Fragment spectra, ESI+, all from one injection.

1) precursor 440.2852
86.061 93 C4H8NO+
100.076 82 C5H10NO+
117.055 88 C5H9O3+
118.086 20 C5H12NO2+
146.081 242 C6H12NO3+
159.117 20 C12H15+
160.060 24 C6H10NO4+
171.117 35 C13H15+
172.097 83 C8H14NO3+
190.107 176 C8H16NO4+
208.118 22 C8H18NO5+
248.149 32 C11H22NO5+
359.150 23
387.140 22
405.154 47
422.277 25 C20H40NO8+
423.168 30
440.286 999 C20H42NO9+ precursor
Result: Formula only (level 4): ion C20H42NO9+; adduct uncertain. Elutes at 4.8 min.

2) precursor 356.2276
87.045 60 C4H7O2+
89.060 163 C4H9O2+
103.076 46 C5H11O2+
117.055 630 C5H9O3+
131.070 999 C6H11O3+
133.086 97 C6H13O3+
145.086 42 C7H13O3+
147.101 46 C7H15O3+
161.081 31
175.096 91 C8H15O4+
321.132 45
339.143 30
339.200 55
Result: Likely formula C15H30O8 ([M+NH4]+, ion C15H34NO8+). Estimated probability 0.99. Elutes at 4.8 min.
Candidates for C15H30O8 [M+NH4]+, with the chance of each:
  0.11 COCCOCCOCCOCCOCCOCCC(=O)OC
  0.03 CCOC(=O)COCCOCCOCCOCCOCCOC
  0.86 something else

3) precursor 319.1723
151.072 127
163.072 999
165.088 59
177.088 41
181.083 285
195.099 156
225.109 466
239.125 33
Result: Ion formula C13H28NaO7+; adduct and structure open. This ion alone may not settle the call. Estimated probability 0.91. Elutes at 4.7 min.

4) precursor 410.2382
82.066 23 C5H8N+
86.061 141 C4H8NO+
87.045 64 C4H7O2+
100.076 108 C5H10NO+
102.092 25 C5H12NO+
114.055 21 C5H8NO2+
117.055 72 C5H9O3+
145.086 75 C7H13O3+
146.081 403 C6H12NO3+
172.097 121 C8H14NO3+
190.107 253 C8H16NO4+
208.118 31 C8H18NO5+
218.102 23 C9H16NO5+
248.149 40 C11H22NO5+
375.143 25
392.226 18
393.154 27
410.238 999 C18H36NO9+ precursor
Result: Level 4: C18H36NO9+. Elutes at 4.8 min.

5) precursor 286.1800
88.076 40
91.055 999 C7H7+
178.123 234 C11H16NO+
181.101 144 C14H13+
194.117 90 C11H16NO2+
205.122 38
223.133 34
233.117 33
251.128 59
269.138 40
286.179 548 C18H24NO2+ precursor
Result: Likely formula C18H23NO2 ([M+H]+, ion C18H24NO2+). Estimated probability 0.93. Elutes at 4.8 min.
Candidates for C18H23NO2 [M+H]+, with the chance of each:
  0.18 2-[benzyl(2-phenylmethoxyethyl)amino]ethanol, OCCN(CCOCc1ccccc1)Cc1ccccc1
  0.82 something else

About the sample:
Source given for the study: environmental samples
Mass spectrometer: Q Exactive
Preparation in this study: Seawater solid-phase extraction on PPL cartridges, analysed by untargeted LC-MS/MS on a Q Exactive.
Extract: PPL solid-phase extraction
Material: coastal sea water DOM
Study: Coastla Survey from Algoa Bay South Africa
